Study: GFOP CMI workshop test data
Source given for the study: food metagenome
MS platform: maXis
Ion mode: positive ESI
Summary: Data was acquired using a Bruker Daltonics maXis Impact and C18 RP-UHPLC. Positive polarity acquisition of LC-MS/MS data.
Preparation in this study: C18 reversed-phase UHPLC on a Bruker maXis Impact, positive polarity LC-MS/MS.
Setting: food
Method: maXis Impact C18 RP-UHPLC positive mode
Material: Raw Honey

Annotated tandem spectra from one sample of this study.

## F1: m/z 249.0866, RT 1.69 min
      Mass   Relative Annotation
  189.0653        100 C10H9N2O2+ (loss of C2H4O2)
  160.0620         55 C9H8N2O+•
  159.0551         35 C9H7N2O+ (loss of C3H6O3)
  161.0697         32 C9H9N2O+ (loss of C3H4O3)
  231.0763         27 C12H11N2O3+ (loss of H2O)
  173.0715         23
  201.0642         21 C11H9N2O2+ (loss of CH4O2)
  132.0675         18 C8H8N2+•
  219.0746         12 C11H11N2O3+ (loss of CH2O)
  158.0588         10 C10H8NO+ (loss of C2H5NO3)
  190.0694         10
  131.0606          9 C8H7N2+ (loss of C4H6O4)
  162.0742          9
  203.0805          8 C11H11N2O2+ (loss of CH2O2)
  120.0793          8 C8H10N+ (loss of C4H3NO4)
  185.0741          7
  130.0643          6 C9H8N+ (loss of C3H5NO4)
  187.0499          5 C10H7N2O2+ (loss of C2H6O2)
  184.0657          5
  121.0284          5 C7H5O2+ (loss of C5H8N2O2)
  200.0592          5
Ion formula probably C12H13N2O4+. Confidence 0.61.

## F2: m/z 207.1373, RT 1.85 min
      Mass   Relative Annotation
  149.0957        100 C10H13O+ (loss of C3H6O)
  105.0689         49 C8H9+ (loss of C5H10O2)
  123.0793         45 C8H11O+ (loss of C5H8O)
  119.0846         33 C9H11+ (loss of C4H8O2)
  174.1026         25 C12H14O+•
  189.1252         20
  159.0797         20 C11H11O+ (loss of C2H8O)
  121.1004         19 C9H13+ (loss of C4H6O2)
  160.0871         18 C11H12O+•
  145.0647         17 C10H9O+ (loss of C3H10O)
   95.0848         15 C7H11+ (loss of C6H8O2)
   91.0538         14 C7H7+ (loss of C6H12O2)
  161.1323         14 C12H17+ (loss of CH2O2)
  131.0854         14 C10H11+ (loss of C3H8O2)
  147.0803         13 C10H11O+ (loss of C3H8O)
  156.0941         13
  120.0909         13
  107.0854          9 C8H11+ (loss of C5H8O2)
  133.0670          9
  147.1163          8 C11H15+ (loss of C2H4O2)
  150.0984          8
  151.0741          8 C9H11O2+ (loss of C4H8)
  105.0441          8
  207.1336          7
  135.0810          7
  161.0938          7
   79.0533          7 C6H7+ (loss of C7H12O2)
  141.0699          6 C11H9+ (loss of C2H10O2)
  128.0625          6
  143.0824          6
  133.1003          6 C10H13+ (loss of C3H6O2)
  123.1173          6
  134.0717          6
  122.1030          6
  171.1149          5
   93.0674          5
Ion formula C13H19O2+; adduct and structure open. Confidence 1.00.

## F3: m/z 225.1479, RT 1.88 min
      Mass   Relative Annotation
  149.0952        100 C10H13O+ (loss of C3H8O2)
  123.0804         15 C8H11O+ (loss of C5H10O2)
  141.0900         14 C8H13O2+ (loss of C5H8O)
  105.0691         13 C8H9+ (loss of C5H12O3)
  121.1004         11 C9H13+ (loss of C4H8O3)
  189.1272         11 C13H17O+ (loss of 2 H2O)
  119.0849         10 C9H11+ (loss of C4H10O3)
  161.1325          9 C12H17+ (loss of CH2O2 + H2O)
  150.0987          8
   95.0849          7 C7H11+ (loss of C6H10O3)
  159.0796          6 C11H11O+ (loss of C2H10O2)
  174.1026          6
  151.0745          6 C9H11O2+ (loss of C4H10O)
   93.0689          5 C7H9+ (loss of C6H12O3)
  133.0648          5
  147.1171          4 C11H15+ (loss of C2H6O3)
  137.0955          4 C9H13O+ (loss of C4H8O2)
  207.1373          4 C13H19O2+ (loss of H2O)
  133.0994          4
  109.0636          4
  107.0846          4
  147.0813          4
  131.0834          4
  121.0646          4
  120.0925          3
   97.0640          3
   91.0529          3
  160.0860          3
  171.1160          3
  156.0939          3
  109.1003          3
  143.0857          3
  161.0975          3
  165.1219          2
   83.0490          2
  145.0991          2
Ion formula C13H21O3+; adduct and structure open. Confidence 1.00.

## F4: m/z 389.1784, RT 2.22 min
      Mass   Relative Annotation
  389.1788        100 precursor
  203.0526         26 C6H12NaO6+ (loss of C10H18O3)
  209.1148         17 C10H18NaO3+ (loss of C6H12O6)
  211.0930          9 C9H16NaO4+ (loss of C7H14O5)
  227.1264          9 C12H19O4+ (loss of C4H11NaO5)
  387.1564          6
  387.1028          3
Likely formula C16H30O9 ([M+Na]+, ion C16H30NaO9+). Confidence 0.95.

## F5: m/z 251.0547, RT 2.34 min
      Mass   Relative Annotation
  176.0466        100 C10H8O3+•
  205.0476         67 C11H9O4+ (loss of CH2O2)
  177.0536         54 C10H9O3+ (loss of C2H2O3)
  137.0219         38 C7H5O3+ (loss of C5H6O3)
  233.0445         33 C12H9O5+ (loss of H2O)
  149.0595         28 C9H9O2+ (loss of C3H2O4)
  155.0323         27 C7H7O4+ (loss of C5H4O2)
  175.0385         23 C10H7O3+ (loss of C2H4O3)
  109.0274         22 C6H5O2+ (loss of C6H6O4)
  204.0418         21 C11H8O4+•
  131.0481         13 C9H7O+ (loss of C3H4O5)
  148.0515         13 C9H8O2+•
  139.0387         12 C7H7O3+ (loss of C5H4O3)
  135.1171         12
  149.0223         11 C8H5O3+ (loss of C4H6O3)
  121.0286         11 C7H5O2+ (loss of C5H6O4)
   91.0544         10 C7H7+ (loss of C5H4O6)
  121.0647         10 C8H9O+ (loss of C4H2O5)
  153.1269          9
  127.0387          9 C6H7O3+ (loss of C6H4O3)
  235.0567          9
  135.0428          9 C8H7O2+ (loss of C4H4O4)
   93.0702          7
  206.0524          7
  125.0208          6
  161.0580          6 C10H9O2+ (loss of C2H2O4)
  180.0427          6
  105.0416          6
  193.0506          5
  138.0242          5
  163.0417          5
  191.0333          5 C10H7O4+ (loss of C2H4O2)
   81.0330          5 C5H5O+ (loss of C7H6O5)
   95.0488          4 C6H7O+ (loss of C6H4O5)
  123.0428          4 C7H7O2+ (loss of C5H4O4)
  222.0553          4
Ion formula C12H11O6+; adduct and structure open. Confidence 0.99.

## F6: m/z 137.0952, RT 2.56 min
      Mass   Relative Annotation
  107.0483        100 C7H7O+ (loss of C2H6)
  122.0713         50 C8H10O+•
  121.0637         39 C8H9O+ (loss of CH4)
  105.0450         11
  137.0951         10 precursor
  108.0500          6
   91.0539          6 C7H7+ (loss of C2H6O)
   95.0510          6
  109.0980          6
  135.0828          6
  103.0550          5
Likely formula C9H12O ([M+H]+, ion C9H13O+). Confidence 0.95.
Possible structures for C9H12O [M+H]+ (probability): 2,4,4-trimethylcyclohexa-2,5-dien-1-one, CC1=CC(C)(C)C=CC1=O, p=8% | 4,5,6-trimethylcyclohexa-2,4-dien-1-one, CC1=C(C)C(C)C(=O)C=C1, p=8% | 3,4,4-trimethylcyclohexa-2,5-dien-1-one, CC1=CC(=O)C=CC1(C)C, p=5% | 2,4,6-trimethylcyclohexa-2,5-dien-1-one, CC1=CC(C)C=C(C)C1=O, p=4% | 3,4,5-trimethylphenol, Cc1cc(O)cc(C)c1C, p=4% | none of these, p=71%

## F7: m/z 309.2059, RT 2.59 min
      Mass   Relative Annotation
  155.1060        100 C9H15O2+ (loss of C9H14O2)
  137.0952         57 C9H13O+ (loss of C9H16O3)
  109.1002         12   C8H13+
  113.0603          8
  156.1108          6
   99.0438          6  C5H7O2+
  138.0978          5
  113.0951          4 C7H13O+ (loss of C11H16O3)
  122.0726          3
  195.0648          3
   97.0640          2
  111.0793          2
  183.0640          2
  114.0611          2
   71.0485          2
   95.0849          1
  147.0443          1
  153.0868          1
   85.0274          1
   97.0291          1
   69.0337          1
   81.0712          1
Ion formula C18H29O4+; adduct and structure open. Confidence 1.00.

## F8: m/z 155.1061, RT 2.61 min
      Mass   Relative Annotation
  122.0717        100 C8H10O+•
  107.0484         84 C7H7O+ (loss of C2H8O)
  121.0635         38 C8H9O+ (loss of CH6O)
  137.0953         25 C9H13O+ (loss of H2O)
  109.1000         20 C8H13+ (loss of CH2O2)
   79.0537         20 C6H7+ (loss of C3H8O2)
  105.0440         18
   81.0703         14 C6H9+ (loss of C3H6O2)
   91.0517         13
   95.0475         11
   93.0697          9 C7H9+ (loss of C2H6O2)
   99.0432          9 C5H7O2+ (loss of C4H8)
   69.0328          7 C4H5O+ (loss of C5H10O)
  125.0574          7
  108.0514          7
  135.0794          7
  109.0624          6
   97.0645          6 C6H9O+ (loss of C3H6O)
  105.0684          6 C8H9+ (loss of CH6O2)
  119.0857          6 C9H11+ (loss of 2 H2O)
  123.0763          5
   95.0849          5 C7H11+ (loss of C2H4O2)
   77.0383          5 C6H5+ (loss of C3H10O2)
   67.0540          5 C5H7+ (loss of C4H8O2)
  103.0544          5 C8H7+ (loss of CH8O2)
  113.0583          4 C6H9O2+ (loss of C3H6)
  155.1056          4 precursor
   71.0122          4 C3H3O2+ (loss of C6H12)
   94.0402          4
  111.0790          4
   94.0784          3
  107.0835          3
  104.0645          3
  138.0990          3
   92.0553          3
   85.0654          2
Ion formula C9H15O2+; adduct and structure open. Confidence 1.00.

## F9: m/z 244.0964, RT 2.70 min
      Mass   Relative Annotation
  103.0536        100 C8H7+ (loss of C6H7NO3)
  107.0485         50 C7H7O+ (loss of C7H7NO2)
   96.0443         46 C5H6NO+ (loss of C9H8O2)
  131.0487         30 C9H7O+ (loss of C5H7NO2)
  244.0962         23 precursor
   79.0545         21 C6H7+ (loss of C8H7NO3)
  160.0748         15 C10H10NO+ (loss of C4H4O2)
  105.0448         10
  104.0563          7
  114.0529          5
  105.0694          5 C8H9+ (loss of C6H5NO3)
  121.0632          4
  149.0589          4
   95.0496          3
  161.0797          3
  132.0519          3
  108.0513          2
  198.0918          2
   93.0699          2
   97.0479          2
  196.1709          2
  125.0574          2
  149.0982          1
  229.1108          1
   91.0558          1
   77.0369          1
  109.0502          1
Ion formula C14H14NO3+; adduct and structure open. Confidence 0.94.
Possible structures for C14H14NO3 [M]+ (probability): 2-(3-hydroxypyridin-1-ium-1-yl)-3-phenylpropanoate, O=C(O)C(Cc1ccccc1)[n+]1cccc(O)c1, p=30% | none of these, p=70%

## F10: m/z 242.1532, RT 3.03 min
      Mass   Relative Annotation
  173.0959        100 C12H13O+ (loss of C4H7N)
  242.1537         53 precursor
  224.1435         48 C16H18N+ (loss of H2O)
  196.1687         46
  198.1266         30 C14H16N+ (loss of C2H4O)
  145.0999         28 C11H13+ (loss of C5H7NO)
  170.0955         26 C12H12N+ (loss of C4H8O)
  158.0712         19 C11H10O+•
  184.1122         18 C13H14N+ (loss of C3H6O)
  131.0863         17
  117.0682         14
  149.0948         14 C10H13O+ (loss of C6H7N)
  121.1011         12 C9H13+ (loss of C7H7NO)
  109.1015         11 C8H13+ (loss of C8H7NO)
   91.0547         11 C7H7+ (loss of C9H13NO)
  174.0985         10
  135.0805         10 C9H11O+ (loss of C7H9N)
  199.1298          9
  105.0700          9 C8H9+ (loss of C8H11NO)
  158.0942          9
  129.0689          9 C10H9+ (loss of C6H11NO)
  143.0825          8
  212.1052          8 C14H14NO+ (loss of C2H6)
  130.0768          7
  157.1003          7 C12H13+ (loss of C4H7NO)
   95.0481          7 C6H7O+ (loss of C10H13N)
  119.0839          7
  137.0948          7 C9H13O+ (loss of C7H7N)
  200.1440          5
  171.0996          5
  105.0362          5
  196.1106          5 C14H14N+ (loss of C2H6O)
  210.1250          5
  208.1066          5
  109.0634          5 C7H9O+ (loss of C9H11N)
  150.0897          5 C9H12NO+ (loss of C7H8)
Ion formula C16H20NO+; adduct and structure open. Confidence 0.98.

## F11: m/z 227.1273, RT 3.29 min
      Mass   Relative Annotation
  149.0957        100 C10H13O+ (loss of C2H6O3)
  131.0845         80 C10H11+ (loss of C2H8O4)
  107.0847         50 C8H11+ (loss of C4H8O4)
  105.0685         35 C8H9+ (loss of C4H10O4)
  145.1003         34 C11H13+ (loss of CH6O4)
  121.1005         30 C9H13+ (loss of C3H6O4)
  151.1104         26
   91.0534         22 C7H7+ (loss of C5H12O4)
  119.0852         22 C9H11+ (loss of C3H8O4)
   93.0688         20 C7H9+ (loss of C5H10O4)
  121.0636         18 C8H9O+ (loss of C4H10O3)
   79.0541         17 C6H7+ (loss of C6H12O4)
  137.0940         16
  191.1069         16 C12H15O2+ (loss of 2 H2O)
   95.0483         14 C6H7O+ (loss of C6H12O3)
  107.0486         13 C7H7O+ (loss of C5H12O3)
  117.0690         13 C9H9+ (loss of C3H10O4)
  147.0788         13
  163.1114         11 C11H15O+ (loss of CH2O2 + H2O)
  105.0453         11
  167.1056         10 C10H15O2+ (*C1CCC(=O)C1CC=CCCO)
  123.0790         10 C8H11O+ (loss of C4H8O3)
  167.0714          9
  109.0632          8
   81.0696          8 C6H9+ (loss of C6H10O4)
  116.0604          8
  165.0953          8
  149.0608          8
  129.0682          7
  122.0703          7
  209.1171          7 C12H17O3+ (loss of H2O)
  125.0593          7 C7H9O2+ (loss of C5H10O2)
  130.0760          7
  150.0998          6
  135.0777          6
  132.0889          6
12-hydroxyjasmonic acid, C12H18O4, [M+H]+, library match (level 2). SMILES O=C(O)CC1CCC(=O)C1CC=CCCO

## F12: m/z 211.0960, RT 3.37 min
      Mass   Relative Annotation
  155.0332        100 C7H7O4+ (loss of C4H8)
  170.0567         90 C8H10O4+•
  127.0382         54 C6H7O3+ (loss of C5H8O)
  171.0599          6
  119.0482          6 C8H7O+ (loss of C3H8O3)
  147.0433          6 C9H7O2+ (loss of C2H8O2)
  156.0366          6
  112.0149          5
   91.0538          4
  109.0273          3
  151.0750          3
  123.0432          3
  179.0693          3
  128.0420          2
  136.0512          2
  123.0798          1
  140.0455          1
  125.0227          1
Likely formula C11H14O4 ([M+H]+, ion C11H15O4+). Confidence 0.99.

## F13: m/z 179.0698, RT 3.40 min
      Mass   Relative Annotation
   91.0537        100 C7H7+ (loss of C3H4O3)
  119.0485         70 C8H7O+ (loss of C2H4O2)
  147.0434         33 C9H7O2+ (loss of CH4O)
   95.0482         30 C6H7O+ (loss of C4H4O2)
  105.0435         26
  121.0271         22 C7H5O2+ (loss of C3H6O)
  151.0733         22
  118.0428         22
  123.0442         21 C7H7O2+ (loss of C3H4O)
  103.0524         17
  133.0639         16 C9H9O+ (loss of CH2O2)
  136.0496         15
  148.0524         14
  123.0792         14 C8H11O+ (loss of C2O2)
  164.0472         13
  135.0431         11 C8H7O2+ (loss of C2H4O)
  107.0502         10
  108.0583         10
  137.0595          9 C8H9O2+ (loss of C2H2O)
  179.0694          9 precursor
  110.0342          8
   90.0457          8
   77.0372          7
  134.0367          7
   92.0577          6
  121.0637          6 C8H9O+ (loss of C2H2O2)
   89.0371          6
  138.0632          6
  120.0519          5
   79.0524          5
   93.0324          5 C6H5O+ (loss of C4H6O2)
  163.0384          5 C9H7O3+ (loss of CH4)
   65.0393          5 C5H5+ (loss of C5H6O3)
   67.0530          5 C5H7+ (loss of C5H4O3)
  149.0586          4
  149.0222          4 C8H5O3+ (loss of C2H6)
Likely formula C10H10O3 ([M+H]+, ion C10H11O3+). Confidence 0.93.
Possible structures for C10H10O3 [M+H]+ (probability): Coniferyl aldehyde, COc1cc(C=CC=O)ccc1O, p=12% | 3-(3-hydroxy-4-methoxyphenyl)prop-2-enal, COc1ccc(C=CC=O)cc1O, p=5% | none of these, p=83%

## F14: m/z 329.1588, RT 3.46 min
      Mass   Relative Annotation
   91.0534        100    C7H7+
  131.0845         79 C10H11+ (loss of C6H14O7)
  149.0949         70 C10H13O+ (loss of C6H12O6)
   85.0268         12
  105.0694         11    C8H9+
  145.0489          9 C6H9O4+ (loss of C10H16O3)
   92.0573          8
  132.0870          8
  107.0478          7   C7H7O+
  127.0375          7  C6H7O3+
  150.1003          6
   97.0273          6  C5H5O2+
  152.0314          6
  137.0939          6
  125.0951          5  C8H13O+
  119.0857          5   C9H11+
  109.0277          4  C6H5O2+
  327.1737          4
   97.1001          4
  223.0651          4
  147.0784          3
  251.1165          3
  149.0571          3
  103.0527          3
   99.0427          3
  141.0708          3
  107.0846          3
  139.1113          2
  135.0773          2
  138.0983          2
  187.0634          2
  241.0768          2
  137.0586          2
  163.0615          2
  133.1025          2
Likely formula C16H24O7 ([M+H]+, ion C16H25O7+). Confidence 0.98.

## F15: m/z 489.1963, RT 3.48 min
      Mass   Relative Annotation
  137.0955        100  C9H13O+
  109.0276         64  C6H5O2+
  127.0380         62  C6H7O3+
   97.0279         40  C5H5O2+
  155.1055         33 C9H15O2+
   95.0852         30   C7H11+
  119.0850         26   C9H11+
  263.1255         25 C15H19O4+
  165.0893         25 C10H13O2+
  183.1000         20 C10H15O3+
  327.1454         18
  203.1284         15
  309.1318         14 C16H21O6+ (loss of C6H12O6)
  109.1005         14   C8H13+
   99.0433         13  C5H7O2+
  139.1095         12
  201.1109         11 C10H17O4+
  245.1159         11 C15H17O3+
  145.0493         10  C6H9O4+
  138.0976          9
  156.1091          8
  207.1383          8 C13H19O2+
   91.0540          7    C7H7+
   85.0290          7  C4H5O2+
  328.1433          6
   81.0339          6   C5H5O+
   93.0698          6    C7H9+
  135.0792          6  C9H11O+
  255.1159          5  C20H15+
  128.0396          5
  121.0979          5
  311.1472          5 C16H23O6+ (loss of C6H10O6)
  291.1209          4 C16H19O5+ (loss of C6H14O7)
  345.1547          4 C16H25O8+ (loss of C6H8O4)
  189.1262          4 C13H17O+
  167.1077          4
Ion formula C22H33O12+; adduct and structure open. Confidence 0.96.

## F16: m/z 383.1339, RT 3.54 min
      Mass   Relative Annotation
  263.0909        100 C14H15O5+ (loss of C4H8O4)
  233.0804         49 C13H13O4+ (loss of C5H10O5)
  347.1122         31 C18H19O7+ (loss of 2 H2O)
  234.0868         19 C13H14O4+•
  365.1229         17 C18H21O8+ (loss of H2O)
  287.0916         17 C16H15O5+ (loss of C2H8O4)
  264.0943         16
  317.1016         14 C17H17O6+ (loss of CH6O3)
  329.1014         13 C18H17O6+ (loss of 3 H2O)
  273.1114         12 C16H17O4+ (loss of C2H6O5)
  383.1330         11 precursor
  247.0965         10 C14H15O4+ (loss of C4H8O5)
  293.1020          9 C15H17O6+ (loss of C3H6O3)
  301.1072          7 C17H17O5+ (loss of CH6O4)
  245.0805          7 C14H13O4+ (loss of C4H10O5)
  275.0907          6 C15H15O5+ (loss of C3H8O4)
  348.1167          5
  261.0755          5 C14H13O5+ (loss of C4H10O4)
  305.1033          4
  366.1272          3
  235.0919          3
  277.1066          3
  221.0793          3
  217.0499          3
  273.0752          2
  259.0604          2
  259.0939          2
  299.0906          2
  248.0679          2
  288.0936          2
  274.1141          2
  294.1048          2
  243.0283          2
  330.1048          2
  265.0966          2
  318.1056          2
Likely formula C18H22O9 ([M+H]+, ion C18H23O9+). Class: Organooxygen compounds. Confidence 0.98.
Possible structures for C18H22O9 [M+H]+ (probability): CC(C)c1cc(=O)c2c(O)cc(O)c(C3OC(CO)C(O)C(O)C3O)c2o1, p=10% | CC(C)c1cc(=O)c2c(O)c(C3OC(CO)C(O)C(O)C3O)c(O)cc2o1, p=4% | none of these, p=86%

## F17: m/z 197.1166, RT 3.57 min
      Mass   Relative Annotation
  133.1006        100 C10H13+ (loss of CH2O2 + H2O)
  105.0695         37 C8H9+ (loss of C3H8O3)
  107.0854         35 C8H11+ (loss of C3H6O3)
  117.0328         31
   91.0533         27 C7H7+ (loss of C4H10O3)
  149.0584         21
  134.0355         17
  145.0282         16
   89.0389         16
  161.0976         11
  146.0732         10
  134.1036          8
  119.0846          8 C9H11+ (loss of C2H6O3)
  106.0407          8
  119.0592          8
  117.0684          7 C9H9+ (loss of C2H8O3)
  118.0765          7
  135.0426          7
  138.0661          7
   93.0691          7 C7H9+ (loss of C4H8O3)
  131.0467          6
  106.0738          6
  179.1077          5
  109.1009          5 C8H13+ (loss of C3H4O3)
  131.0859          5
  197.1181          5 precursor
  105.0476          5
  135.1155          5 C10H15+ (loss of CH2O3)
   95.0489          5 C6H7O+ (loss of C5H10O2)
  103.0540          5 C8H7+ (loss of C3H10O3)
  137.0581          4 C8H9O2+ (loss of C3H8O)
   79.0552          4
  137.0948          4 C9H13O+ (loss of C2H4O2)
  162.0291          4
  115.0510          4
  133.0699          4
C11H16O3, [M+H]+: Loliolide or an isomer (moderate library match). CC1(C)CC(O)CC2(C)OC(=O)C=C12

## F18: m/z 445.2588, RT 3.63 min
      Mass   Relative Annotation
  223.1322        100 C13H19O3+
  205.1219         83 C13H17O2+
  121.0639         53   C8H9O+
  165.0903         36 C10H13O2+
  181.1215         31 C11H17O2+
  163.1110         29 C11H15O+
  177.1268         27 C12H17O+
  135.1161         25  C10H15+
  139.0743         22 C8H11O2+
  187.1111         21 C13H15O+
  111.0797         21  C7H11O+
  159.1161         17  C12H15+
  224.1358         13
  206.1251         13
  167.0696         12 C9H11O3+
   95.0849         11   C7H11+
   93.0692         10    C7H9+
  147.0792          8 C10H11O+
  135.0798          8  C9H11O+
  195.1373          7 C12H19O2+
  145.1001          7  C11H13+
  149.0585          7  C9H9O2+
  137.0949          7  C9H13O+
   83.0485          6   C5H7O+
  122.0676          5
  119.0847          5   C9H11+
   97.0642          4   C6H9O+
  166.0943          4
  182.1255          4
  107.0847          4
  121.1005          4
  178.1298          4
  123.0803          4
  188.1140          4
  164.1148          3
  161.1320          3
Ion formula C26H37O6+; adduct and structure open. Confidence 0.98.
